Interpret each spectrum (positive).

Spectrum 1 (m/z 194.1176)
strong (>30%): 135.0439 [C8H7O2+ (C3H9N lost)] 194.1177 [precursor]
medium (5-30%): 58.0655 [C3H8N+] 84.0808 [C5H10N+]
weak (<5%): 70.0652 [C4H8N+] 84.1029 158.0811 168.1922
Identity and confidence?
Likely formula C11H15NO2 ([M+H]+, ion C11H16NO2+). It comes off at 0.2 min.
Chance of each structure for C11H15NO2 [M+H]+: 1,3-Benzodioxolylbutanamine, CCC(N)Cc1ccc2c(c1)OCO2 0.08 | 3-[[ethyl(methyl)amino]methyl]benzoic acid, CCN(C)Cc1cccc(C(=O)O)c1 0.03 | CNC(C)Cc1cccc(C(=O)O)c1 (in silico) 0.03 | not listed 0.86

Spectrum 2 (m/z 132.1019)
strong (>30%): 86.0965 [C5H12N+ (CH2O2 lost)] 90.0550 [C3H8NO2+ (C3H6 lost)]
medium (5-30%): 72.9374
weak (<5%): 87.0264 87.0553 90.9477 91.0582 113.9637 114.0662
Which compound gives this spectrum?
Likely formula C6H13NO2 ([M+H]+, ion C6H14NO2+). It comes off at 0.4 min.
Chance of each structure for C6H13NO2 [M+H]+: 2-(propan-2-ylamino)propanoic acid, CC(C)NC(C)C(=O)O 0.05 | Leucine, CC(C)CC(N)C(=O)O 0.05 | not listed 0.90

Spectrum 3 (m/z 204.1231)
strong (>30%): 85.0285 [C4H5O2+] 204.1216 [precursor]
medium (5-30%): 60.0812 [C3H10N+] 126.0550 [C6H8NO2+ (C3H10O2 lost)] 145.0495 [C6H9O4+ (C3H9N lost)]
weak (<5%): 70.0654 [C4H8N+] 84.0446 [C4H6NO+] 84.0808 86.0318 87.0441 88.0870 100.0757 112.1121 116.0707 129.1384 138.0548 144.0657 144.1017 [C7H14NO2+ (C2H4O2 lost)] 158.1282
What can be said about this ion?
Ion formula C9H18NO4+; adduct and structure open. It comes off at 0.4 min.
Chance of each structure for C9H18NO4 [M+H]+: Acetylcarnitine, CC(=O)OC(CC(=O)O)C[N+](C)(C)C 0.30 | not listed 0.70

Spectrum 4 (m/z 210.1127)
strong (>30%): 101.0597 [C5H9O2+] 110.0600 [C6H8NO+] 210.1122 [precursor]
medium (5-30%): 55.0547 [C4H7+] 83.0493 [C5H7O+] 84.0807 [C5H10N+] 87.0437 [C4H7O2+] 96.0443 [C5H6NO+] 109.0760 114.0664 164.0706 [C9H10NO2+ (C2H6O lost)]
weak (<5%): 70.0653 [C4H8N+] 82.0653 95.0504 108.0806 122.0600 [C7H8NO+ (C4H8O2 lost)] 124.0394 136.0759 150.0553 [C8H8NO2+ (C3H8O lost)] 151.0869 162.9692 166.0859 [C9H12NO2+ (C2H4O lost)] 182.0818 [C9H12NO3+ (C2H4 lost)] 187.0028 192.0660
What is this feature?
Ion formula C11H16NO3+; adduct and structure open. It comes off at 0.4 min.
Chance of each structure for C11H15NO3 [M+H]+: 5-(4-methyl-2-oxo-1-pyridinyl)pentanoic acid, Cc1ccn(CCCCC(=O)O)c(=O)c1 0.06 | 5-(3-methyl-2-oxo-1-pyridinyl)pentanoic acid, Cc1cccn(CCCCC(=O)O)c1=O 0.04 | not listed 0.90

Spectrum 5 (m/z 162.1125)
strong (>30%): 103.0389 [C4H7O3+ (C3H9N lost)] 162.1124 [precursor]
medium (5-30%): 60.0812 [C3H10N+] 85.0285 [C4H5O2+ (C3H11NO lost)] 102.0913 [C5H12NO+ (C2H4O2 lost)]
weak (<5%): 84.0446 104.0422
What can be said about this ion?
Ion formula C7H16NO3+; adduct and structure open. It comes off at 0.3 min.

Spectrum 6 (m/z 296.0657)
strong (>30%): 104.1069 [C5H14NO+ choline]
medium (5-30%): 86.0965 [C5H12N+] 236.9923 [C5H11KO6P+ (piece *CCOP(=O)([O-])OCC(O)CO)] 296.0662 [precursor]
weak (<5%): 84.0809 [C5H10N+] 105.1102 169.9857 249.0387
What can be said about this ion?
[M+K]+ of C8H20NO6P: Glycero-3-phosphocholine, C[N+](C)(C)CCOP(=O)([O-])OCC(O)CO. Likely class: Glycerophospholipids. It comes off at 0.3 min.
Chance of each structure for C8H20NO6P [M+K]+: Glycero-3-phosphocholine, C[N+](C)(C)CCOP(=O)([O-])OCC(O)CO 0.95 | not listed 0.05

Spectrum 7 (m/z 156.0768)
strong (>30%): 110.0713 [C5H8N3+ histidine immonium]
medium (5-30%): 56.9653 72.9373 95.0605 [C5H7N2+ (CH3NO2 lost)] 113.9636 128.9856 138.0549 146.9964 156.0771 [precursor]
weak (<5%): 70.0654 72.0811 83.0607 84.0446 84.0808 86.0602 90.9476 93.0447 97.0284 110.9756 111.0747 115.9640 132.9585 137.0711 150.9684
What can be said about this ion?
[M+H]+ of C6H9N3O2: histidine, NC(Cc1c[nH]cn1)C(=O)O. Likely class: Carboxylic acids and derivatives. It comes off at 0.4 min.
Chance of each structure for C6H9N3O2 [M+H]+: histidine, NC(Cc1c[nH]cn1)C(=O)O 0.92 | not listed 0.08

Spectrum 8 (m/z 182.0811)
strong (>30%): 87.0441 [C4H7O2+ (C5H5NO lost)] 96.0443 [C5H6NO+ (C4H6O2 lost)] 136.0759 [C8H10NO+ (CH2O2 lost)] 182.0806 [precursor]
medium (5-30%): 109.0762 119.0490 [C8H7O+ (CH5NO2 lost)] 123.0439 [C7H7O2+ (C2H5NO lost)] 147.0443 [C9H7O2+ (H2O + NH3 lost)] 159.0133 165.0545 [C9H9O3+ (NH3 lost)]
weak (<5%): 56.9652 110.0602 136.0860 138.0543
Best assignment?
Ion formula C9H12NO3+; adduct and structure open. It comes off at 0.3 min.

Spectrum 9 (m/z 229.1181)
strong (>30%): 70.0654 [C4H8N+] 100.0756 [C5H10NO+] 229.1179 [precursor]
medium (5-30%): 72.0811 [C4H10N+] 81.0337 [C5H5O+] 84.0809 [C5H10N+] 86.0965 [C5H12N+] 87.0442 [C4H7O2+] 114.0664 142.0862 [C7H12NO2+ (C3H5NO2 lost)] 151.0870 [C8H11N2O+ (C2H6O3 lost)] 175.0867 [C10H11N2O+ (3 H2O lost)] 183.1128 [C9H15N2O2+ (CH2O2 lost)] 193.0974 [C10H13N2O2+ (2 H2O lost)] 211.1073 [C10H15N2O3+ (H2O lost)] 212.0912 [C10H14NO4+ (NH3 lost)]
weak (<5%): 77.0376 [C6H5+] 82.0653 [C5H8N+] 84.0442 [C4H6NO+] 96.0446 [C5H6NO+] 115.0865 [C5H11N2O+] 132.0763 139.0865 [C7H11N2O+ (C3H6O3 lost)] 147.0912 [C9H11N2+ (CH6O4 lost)] 157.0496 [C7H9O4+ (C3H8N2 lost)] 182.1173 184.1079 194.0806 [C10H12NO3+ (H2O + NH3 lost)]
Which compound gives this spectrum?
Ion formula C10H17N2O4+; adduct and structure open. It comes off at 0.4 min.

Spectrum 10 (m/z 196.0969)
strong (>30%): 96.0444 [C5H6NO+] 101.0597 [C5H9O2+ (C5H5NO lost)] 196.0965 [precursor]
medium (5-30%): 55.0547 [C4H7+] 83.0492 [C5H7O+]
weak (<5%): 59.0495 [C3H7O+] 97.0477 102.0630
Which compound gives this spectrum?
Ion formula C10H14NO3+; adduct and structure open. It comes off at 0.3 min.
Chance of each structure for C10H13NO3 [M+H]+: 5-(4-oxo-1-pyridinyl)pentanoic acid, O=C(O)CCCCn1ccc(=O)cc1 0.14 | O=C([O-])CCCC[n+]1cccc(O)c1 (in silico) 0.03 | not listed 0.83

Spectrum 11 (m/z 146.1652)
strong (>30%): 72.0811 [C4H10N+ (piece *CCCCN)] 128.0192
medium (5-30%): 58.0656 [C3H8N+ (C4H12N2 lost)] 75.0920 [C3H11N2+ (C4H9N lost)] 84.0809 100.0243 105.0032 110.0086 112.1121 118.0349 128.9507 129.1385 [C7H17N2+ (NH3 lost)] 146.1651 [precursor]
weak (<5%): 68.9825 73.0844 82.0139 86.9928 129.0202 130.0864 136.0458
What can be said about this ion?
[M+H]+ of C7H19N3: spermidine, NCCCCNCCCN. Likely class: Organonitrogen compounds. It comes off at 0.2 min.
Chance of each structure for C7H19N3 [M+H]+: spermidine, NCCCCNCCCN 0.93 | not listed 0.07

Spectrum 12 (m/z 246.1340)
strong (>30%): 86.0965 [C5H12N+] 182.1176 [C10H16NO2+ (CH2O2 + H2O lost)] 200.1280 [C10H18NO3+ (CH2O2 lost)] 228.1229 [C11H18NO4+ (H2O lost)] 246.1338 [precursor]
medium (5-30%): 55.0547 [C4H7+] 70.0653 [C4H8N+] 72.0812 [C4H10N+] 81.0337 [C5H5O+] 84.0809 [C5H10N+] 85.0286 [C4H5O2+] 87.0314 88.0395 [C3H6NO2+] 98.0963 [C6H12N+] 99.0439 [C5H7O2+] 100.0758 [C5H10NO+] 101.0596 [C5H9O2+] 108.0445 [C6H6NO+] 114.0550 [C5H8NO2+] 131.0576 146.0709 150.0912 [C9H12NO+ (C2H8O4 lost)] 154.0498 158.0808 [C7H12NO3+ (C4H8O2 lost)] 164.1061 [C10H14NO+ (CH6O4 lost)] 190.0703 [C7H12NO5+ (C4H8 lost)] 210.1132 [C11H16NO3+ (2 H2O lost)] 218.1387 [C10H20NO4+ (CO lost)]
What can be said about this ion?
Ion formula C11H20NO5+; adduct and structure open. It comes off at 0.4 min.

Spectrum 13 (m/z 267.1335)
strong (>30%): 84.0808 [C5H10N+] 267.1335 [precursor]
medium (5-30%): 96.0443 [C5H6NO+] 126.0916 [C7H12NO+] 130.0862 [C6H12NO2+] 136.0617 150.0548 [C8H8NO2+] 172.0965 [C8H14NO3+ (C5H5NO lost)] 197.0551 [C8H9N2O4+ (C5H10 lost)] 208.0600 [C10H10NO4+ (C3H9N lost)]
weak (<5%): 55.0546 [C4H7+] 60.0447 [C2H6NO+] 65.9054 70.0655 [C4H8N+] 85.0645 [C5H9O+] 85.0837 86.0963 [C5H12N+] 101.0597 [C5H9O2+] 102.0910 [C5H12NO+] 116.9665 120.1487 154.0859 [C8H12NO2+] 164.0698 [C9H10NO2+] 167.0812 [C8H11N2O2+] 180.1021 [C10H14NO2+ (C3H5NO2 lost)] 207.1131 [C11H15N2O2+ (C2H4O2 lost)] 225.1252 249.1230 [C13H17N2O3+ (H2O lost)]
Which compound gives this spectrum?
Ion formula C13H19N2O4+; adduct and structure open. Another ion of the same compound would help confirm this. It comes off at 0.4 min.

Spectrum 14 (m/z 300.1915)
strong (>30%): 255.1702 [C13H23N2O3+ (CH3NO lost)] 300.1909 [precursor]
medium (5-30%): 70.0653 [C4H8N+] 81.0336 [C5H5O+] 84.0809 [C5H10N+] 114.0660 [C4H8N3O+] 171.1127 [C8H15N2O2+] 237.1587 [C13H21N2O2+ (CH5NO2 lost)] 256.1732 282.1330
weak (<5%): 55.0547 [C4H7+] 83.0493 86.0969 [C5H12N+] 101.0597 [C5H9O2+] 116.0702 121.0645 129.1013 130.0861 [C6H12NO2+] 136.0758 138.0910 144.1019 [C7H14NO2+] 152.0701 157.0972 [C7H13N2O2+] 167.0705 [C9H11O3+] 200.0899 220.0945 238.1168 283.1656
Annotation?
Ion formula probably C14H26N3O4+. Another ion of the same compound would help confirm this. It comes off at 0.4 min.

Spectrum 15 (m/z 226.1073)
strong (>30%): 96.0444 [C5H6NO+] 226.1068 [precursor]
medium (5-30%): 55.0547 [C4H7+] 70.0656 [C4H8N+] 84.0808 [C5H10N+] 85.0648 [C5H9O+] 101.0596 [C5H9O2+] 108.0444 [C6H6NO+] 126.0549 [C6H8NO2+] 130.0862 [C6H12NO2+ (C5H4O2 lost)] 180.1012 [C10H14NO2+ (CH2O2 lost)] 208.0952 209.1278
weak (<5%): 67.0543 [C5H7+] 82.0652 83.0493 [C5H7O+] 84.0443 [C4H6NO+] 87.0441 110.0711 112.0503 112.0865 114.0659 116.0704 [C5H10NO2+] 124.0869 152.0701 157.0603 166.0860 [C9H12NO2+ (C2H4O2 lost)] 182.0806 [C9H12NO3+ (C2H4O lost)]
What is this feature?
Ion formula C11H16NO4+; adduct and structure open. It comes off at 0.3 min.

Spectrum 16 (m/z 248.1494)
strong (>30%): 85.0285 [C4H5O2+] 248.1493 [precursor]
medium (5-30%): 60.0812 [C3H10N+] 84.0810 [C5H10N+] 86.0964 [C5H12N+] 87.0441 [C4H7O2+] 96.0443 [C5H6NO+] 103.0388 [C4H7O3+] 189.0758 [C8H13O5+ (C3H9N lost)]
weak (<5%): 70.0654 72.0810 74.0600 112.0756 130.0500 130.0865 144.1018 145.0497 148.0607 230.1381
Annotation?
Level 3: CAR 4:0;O | C11H21NO5 | [M+H]+. It comes off at 0.4 min.

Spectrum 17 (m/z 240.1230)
strong (>30%): 140.0707 [C7H10NO2+] 240.1217 [precursor]
medium (5-30%): 55.0547 [C4H7+] 70.0656 [C4H8N+] 72.0810 [C4H10N+] 84.0808 [C5H10N+] 96.0440 [C5H6NO+] 101.0598 [C5H9O2+] 108.0447 [C6H6NO+] 110.0599 [C6H8NO+] 112.0756 [C6H10NO+] 114.0661 122.0601 [C7H8NO+] 126.0551 [C6H8NO2+] 139.0847 140.0342 [C6H6NO3+] 150.0538 175.1231 194.0819 [C10H12NO3+ (C2H6O lost)] 222.0763 222.1115 [C12H16NO3+ (H2O lost)] 223.1441 224.0922 [C11H14NO4+ (CH4 lost)]
weak (<5%): 84.1125 145.8776 151.0872 168.9191 216.0112
Which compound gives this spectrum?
Likely formula C12H17NO4 ([M+H]+, ion C12H18NO4+). It comes off at 0.4 min.

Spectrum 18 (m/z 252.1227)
strong (>30%): 101.0597 [C5H9O2+] 152.0707 [C8H10NO2+] 252.1224 [precursor]
medium (5-30%): 55.0547 [C4H7+] 72.0809 [C4H10N+] 83.0492 [C5H7O+] 84.0808 [C5H10N+] 117.8531 134.0598 [C8H8NO+] 136.0622 136.0877 151.0866 153.0649 172.0380 206.1018
weak (<5%): 50.9278 110.0708
Which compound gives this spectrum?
Ion formula C13H18NO4+; adduct and structure open. It comes off at 0.4 min.

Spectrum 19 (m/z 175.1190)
strong (>30%): 60.0561 70.0654 [C4H8N+] 116.0706 [C5H10NO2+ (piece *CCCC(N)C(=O)O)] 175.1189 [precursor]
medium (5-30%): 72.0810 [C4H10N+] 112.0869 [C5H10N3+ (CH5NO2 lost)] 130.0974 [C5H12N3O+ (CH3NO lost)] 134.0188 158.0924 [C6H12N3O2+ (NH3 lost)]
weak (<5%): 71.0688 84.0808 86.9931 87.0441 98.0599 [C5H8NO+ (CH7N3O lost)] 101.0597 112.0756 113.0708 [C5H9N2O+ (CH6N2O lost)] 115.0863 [C5H11N2O+ (CH4N2O lost)] 132.0212 140.1069 157.1082 [C6H13N4O+ (H2O lost)] 159.0768
What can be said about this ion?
Neutral formula C6H14N4O2 ([M+H]+); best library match Arginine, SMILES N=C(N)NCCCC(N)C(=O)O. Class: Organic acids and derivatives / Carboxylic acids and derivatives. It comes off at 0.3 min.

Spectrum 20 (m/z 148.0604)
strong (>30%): 84.0445 [C4H6NO+ (CH2O2 + H2O lost)]
medium (5-30%): 84.0809 102.0549 [C4H8NO2+ (CH2O2 lost)] 130.0499 [C5H8NO3+ (H2O lost)]
weak (<5%): 56.0500 [C3H6N+ (C2H4O4 lost)] 60.0812 85.0285 [C4H5O2+ (CH5NO2 lost)] 85.0478 130.0863 148.0604 [precursor]
What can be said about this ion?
C5H9NO4, seen as [M+H]+. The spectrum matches glutamic acid, NC(CCC(=O)O)C(=O)O (MSI level 2). It comes off at 0.3 min.

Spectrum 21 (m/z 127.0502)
strong (>30%): 127.0501 [precursor]
medium (5-30%): 84.0445 [C4H6NO+ (HNCO lost)] 109.0396 [C5H5N2O+ (H2O lost)] 110.0237 [C5H4NO2+ (NH3 lost)]
weak (<5%): 54.0343 [C3H4N+ (C2H3NO2 lost)] 56.0499 [C3H6N+ (C2HNO2 lost)] 69.0338 70.0654 81.0336 82.0288 [C4H4NO+ (CH3NO lost)] 82.0652 84.0810 84.9597 100.0243 105.0031 111.0272
Identity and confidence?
Level 2: Thymine | C5H6N2O2 | [M+H]+ | Cc1cnc(O)nc1O. Class: Organoheterocyclic compounds > Diazines. It comes off at 0.5 min.

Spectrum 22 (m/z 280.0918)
strong (>30%): 104.1069 [C5H14NO+ choline] 221.0186 [C5H11NaO6P+ (piece *CCOP(=O)([O-])OCC(O)CO)] 280.0916 [precursor]
medium (5-30%): 84.0807 86.0965 [C5H12N+]
weak (<5%): 128.0709 130.0862 226.0147 262.1284
Which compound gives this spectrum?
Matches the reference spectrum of Glycero-3-phosphocholine. Formula C8H20NO6P, ion [M+Na]+, structure C[N+](C)(C)CCOP(=O)([O-])OCC(O)CO. It comes off at 0.3 min.

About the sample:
Organism or sample type: Rattus
Instrument: Q Exactive
Preparation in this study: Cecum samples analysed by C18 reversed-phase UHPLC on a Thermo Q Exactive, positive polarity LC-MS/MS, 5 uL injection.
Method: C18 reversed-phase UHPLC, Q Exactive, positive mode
Material: cecum
Title: SEED - Rat Cecum
